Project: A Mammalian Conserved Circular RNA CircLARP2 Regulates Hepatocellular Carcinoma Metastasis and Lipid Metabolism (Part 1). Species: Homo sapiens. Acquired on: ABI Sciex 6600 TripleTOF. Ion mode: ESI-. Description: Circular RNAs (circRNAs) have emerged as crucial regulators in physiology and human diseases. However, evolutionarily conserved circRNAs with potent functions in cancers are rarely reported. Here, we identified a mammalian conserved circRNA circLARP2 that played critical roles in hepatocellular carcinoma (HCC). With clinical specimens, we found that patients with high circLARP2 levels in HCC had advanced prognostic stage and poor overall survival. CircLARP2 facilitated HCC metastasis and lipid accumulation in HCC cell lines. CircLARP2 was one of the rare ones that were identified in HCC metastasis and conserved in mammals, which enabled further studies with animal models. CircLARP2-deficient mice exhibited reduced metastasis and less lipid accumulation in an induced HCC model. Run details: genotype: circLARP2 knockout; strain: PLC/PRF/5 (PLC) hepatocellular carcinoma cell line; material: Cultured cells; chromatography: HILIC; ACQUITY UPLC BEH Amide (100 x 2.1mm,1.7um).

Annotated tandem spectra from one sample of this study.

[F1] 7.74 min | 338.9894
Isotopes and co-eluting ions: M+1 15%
strong (>30%): 168.9885 78.9603 [O3P-]
medium (5-30%): 150.9811 [C3H4O5P-] 96.9690 [H2O4P-]
weak (<5%): 241.0105 [C6H10O8P-] 142.0511 86.0316 74.0086 59.0213
Composition C6H13O12P2-; not identified further.

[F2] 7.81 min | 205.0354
strong (>30%): 145.0105 125.0234 [C6H5O3-] 117.0630 101.0231 [C4H5O3-] 99.0444 [C5H7O2-] 81.0402 78.9578 71.0482
Composition C7H9O7-; not identified further. Likely class: Carboxylic acids and derivatives.

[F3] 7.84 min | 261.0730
strong (>30%): 145.0613 [C5H9N2O3-] 127.0505 [C5H7N2O2-] 115.0045 [C4H3O4-] 109.0428 101.0740 88.0412 [C3H6NO2-] 71.0127 [C3H3O2-]
medium (5-30%): 155.0815 [C7H11N2O2-] 146.0445 [C5H8NO4-] 132.0303 [C4H6NO4-] 128.0343 [C5H6NO3-] 113.0330 102.0539 98.9717 96.9662 84.0491 78.9590 44.0158 41.9970
weak (<5%): 129.1082 100.0398 99.0556 80.9606 67.0300
Composition C9H13N2O7-; not identified further.

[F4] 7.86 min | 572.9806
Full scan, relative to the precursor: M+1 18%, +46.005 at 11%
strong (>30%): 312.9522 290.9659
medium (5-30%): 392.9106 313.0417 [C9H13O12-] 300.0527 300.0430 272.9515 272.0005 259.0105 96.9676
weak (<5%): 410.9783 410.9555 410.9042 360.9615 323.0196 290.9372 290.0535 174.9808 158.9107 78.9590
Ion C11H21NaO19P3-, likely [M+Na-2H]- of C11H23O19P3; structure open. Likely class: Organooxygen compounds. Another ion of the same compound would help confirm this.

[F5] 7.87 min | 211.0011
strong (>30%): 211.0013 [C5H8O7P- (precursor)] 78.9590 [O3P-]
medium (5-30%): 120.9610 116.9307 96.9731 80.9643 62.9603
Ion C5H8O7P-, likely [M-H]- of C5H9O7P; structure open.
Candidates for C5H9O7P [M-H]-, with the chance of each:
- O=P1(O)OC2OCC(O)C(O)C2O1 (0.11)
- O=P1(O)OC2OC(CO)C(O)C2O1 (0.04)
- not listed (0.85)

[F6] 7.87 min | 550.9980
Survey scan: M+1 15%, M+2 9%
strong (>30%): 290.9684 [C5H9O10P2-]
medium (5-30%): 306.0751 304.0602 272.0863 254.0795 96.9676
weak (<5%): 259.0218 179.0488 160.0090 143.0476 [C3H12O4P-]
Ion C11H22O19P3-, likely [M-H]- of C11H23O19P3; structure open.
Candidates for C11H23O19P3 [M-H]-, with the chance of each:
- O=P(O)(O)OC1OC(COP(=O)(O)OP(=O)(O)OC2OC(CO)C(O)C(O)C2O)C(O)C1O (in silico) (0.04)
- O=P(O)(O)OC1C(O)C(O)C(O)C(O)C1OP(=O)(O)OC1C(O)C(O)C(O)C1OP(=O)(O)O (in silico) (0.03)
- O=P(O)(O)OC1C(O)C(O)C(O)C(OP(=O)(O)OC2C(O)C(O)C(O)C2OP(=O)(O)O)C1O (in silico) (0.03)
- not listed (0.90)

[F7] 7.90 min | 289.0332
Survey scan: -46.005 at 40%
strong (>30%): 96.9703 [H2O4P-] 78.9590 [O3P-]
weak (<5%): 226.9510 198.9424 138.9780 101.0231 73.0243
Composition C7H14O10P-; not identified further.

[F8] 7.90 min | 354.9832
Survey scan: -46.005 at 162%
strong (>30%): 184.9860 [C3H6O7P-] 96.9676 78.9590 [O3P-]
medium (5-30%): 166.9761 [C3H4O6P-]
weak (<5%): 186.9923 186.9846 185.9849 179.0563 168.9940 127.0489 98.9675 80.9681 80.9605
Composition C6H13O13P2-; not identified further. Another ion of the same compound would help confirm this.

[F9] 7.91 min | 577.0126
strong (>30%): 577.0155 [C15H19N2O18P2- (precursor)] 402.9931 384.9852
medium (5-30%): 533.0199 [C14H19N2O16P2-] 323.0273 305.0214 290.9684 272.9585 208.9875 [C4H7N2O4P2-] 158.9267 111.0178 78.9590 [O3P-]
weak (<5%): 244.9288 190.9734 96.9689
Ion C15H19N2O18P2-, likely [M-H]- of C15H20N2O18P2; structure open.
Candidates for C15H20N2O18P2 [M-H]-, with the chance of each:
- O=C(O)C1OC(OP(=O)(O)OP(=O)(O)OCC2OC(n3ccc(=O)[nH]c3=O)C(O)C2O)C(O)C(O)C1=O (in silico) (0.15)
- not listed (0.85)

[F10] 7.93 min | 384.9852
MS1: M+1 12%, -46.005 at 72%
strong (>30%): 272.9537 158.9231 78.9590 [O3P-]
medium (5-30%): 341.9831 332.8976 314.9114 305.0311 305.0188 [C9H10N2O8P-] 296.9767 296.8677 260.9475 217.0095 [C6H5N2O7-] 210.9727 184.9763 176.9397 174.9771 168.9939 [C2H7N2O3P2-] 166.9652 154.9712 148.9677 140.9762 136.9660 111.0252 111.0104 96.9800 96.9689 [H2O4P-] 85.0296 [C4H5O2-]
Composition C9H11N2O11P2-; not identified further.

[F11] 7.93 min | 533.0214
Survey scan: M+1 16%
strong (>30%): 402.9957 [C9H13N2O12P2-] 384.9823 323.0246 [C10H11O12-] 208.9854 [C5H6O7P-]
medium (5-30%): 305.0188 290.9659 280.0190 272.9607 211.0033 190.9753 [C5H4O6P-] 158.9248 111.0207 96.9689 [H2O4P-] 78.9577 [O3P-]
weak (<5%): 324.0330 288.9393 200.9352 148.9711
Ion C14H19N2O16P2-, likely [M-H]- of C14H20N2O16P2; structure open.
Candidates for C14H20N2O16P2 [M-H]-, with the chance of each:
- UDP-Ara4O, O=C1COC(OP(=O)(O)OP(=O)(O)OCC2OC(n3ccc(=O)[nH]c3=O)C(O)C2O)C(O)C1O (0.18)
- not listed (0.82)

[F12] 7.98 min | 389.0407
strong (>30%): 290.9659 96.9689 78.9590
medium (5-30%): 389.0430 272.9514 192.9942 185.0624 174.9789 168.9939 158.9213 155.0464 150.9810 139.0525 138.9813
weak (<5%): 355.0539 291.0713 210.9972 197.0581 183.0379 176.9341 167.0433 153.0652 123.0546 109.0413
Unassigned.

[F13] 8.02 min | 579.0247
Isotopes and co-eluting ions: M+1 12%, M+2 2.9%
strong (>30%): 579.0292 [C15H21N2O18P2- (precursor)] 403.0017 323.0299 254.9897
medium (5-30%): 384.9826 305.0167 158.9267 111.0193 [C4H3N2O2-]
weak (<5%): 403.9670 96.9690 78.9591 [O3P-]
Composition C15H21N2O18P2-; not identified further. Likely class: Pyrimidine nucleotides.

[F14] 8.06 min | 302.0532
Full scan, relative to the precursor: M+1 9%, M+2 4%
strong (>30%): 110.0235 [C5H4NO2-]
medium (5-30%): 128.0389
weak (<5%): 111.0117
Ion C11H12NO9-, likely [M-H]- of C11H13NO9; structure open. Likely class: Carboxylic acids and derivatives.
Candidates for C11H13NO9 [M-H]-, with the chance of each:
- O=C(O)CCC(C(=O)O)N1C(=O)CC(O)(CC(=O)O)C1=O (0.12)
- O=C(O)C=C(CC(=O)NC(CCC(=O)O)C(=O)O)C(=O)O (in silico) (0.11)
- not listed (0.77)

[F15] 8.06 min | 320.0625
strong (>30%): 110.0235 [C5H4NO2-]
medium (5-30%): 172.0617 [C7H10NO4-] 128.0341 [C5H6NO3-] 111.0073 [C5H3O3-] 86.0249 [C3H4NO2-]
weak (<5%): 240.0513 216.0499 196.0630
Ion C11H14NO10-, likely [M-H]- of C11H15NO10; structure open.
Candidates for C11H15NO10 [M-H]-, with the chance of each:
- O=C(O)CCC(NC(=O)CC(O)(CC(=O)O)C(=O)O)C(=O)O (0.47)
- O=C(O)CCC(NC(=O)C(O)(CC(=O)O)CC(=O)O)C(=O)O (0.30)
- not listed (0.23)

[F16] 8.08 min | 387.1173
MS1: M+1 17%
strong (>30%): 96.9702 [H2O4P-] 78.9577 [O3P-]
medium (5-30%): 289.1444 199.1047 126.0560 [C6H8NO2-]
weak (<5%): 387.1160 [C12H24N2O10P- (precursor)] 369.1115 253.1214 191.0139 158.9211 145.0983 118.0500
Ion C12H24N2O10P-, likely [M-H]- of C12H25N2O10P; structure open.

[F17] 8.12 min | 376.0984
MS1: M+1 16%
strong (>30%): 145.0647
medium (5-30%): 243.0677 242.0763 [C9H12N3O5-] 224.0666 [C9H10N3O4-] 212.0170 [C3H6N3O8-] 132.0287 [C4H6NO4-] 128.0391 127.0505 [C5H7N2O2-] 115.0000 114.0181 109.0443 96.9717 96.0111 71.0151 [C3H3O2-]
weak (<5%): 358.0869 [C13H16N3O9-] 341.0667 242.0894 226.0333 185.0472 182.0490 180.0807 180.0618 168.0273 168.0164 146.0428 141.0681 138.0652 131.0409 113.0405 [C9H5-] 113.0241 101.0740 88.0399 [C3H6NO2-] 86.0225 84.0440 78.9565 70.0274
Ion C13H18N3O10-, likely [M-H]- of C13H19N3O10; structure open.
Candidates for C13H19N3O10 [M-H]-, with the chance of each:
- Glu-Asp-Asp, NC(CCC(=O)O)C(=O)NC(CC(=O)O)C(=O)NC(CC(=O)O)C(=O)O (0.19)
- NC(CCC(=O)NC(CC(=O)O)C(=O)NC(CC(=O)O)C(=O)O)C(=O)O (in silico) (0.16)
- not listed (0.65)

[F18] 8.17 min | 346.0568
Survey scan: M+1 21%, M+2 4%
strong (>30%): 134.0480 96.9703 [H2O4P-] 78.9590 [O3P-]
medium (5-30%): 346.0565 [C10H13N5O7P- (precursor)] 210.9951 192.9942 162.9803 150.9741 138.9863
weak (<5%): 211.0073 128.0295 88.0424 82.0642
Composition C10H13N5O7P-; not identified further. Likely class: Purine nucleotides.
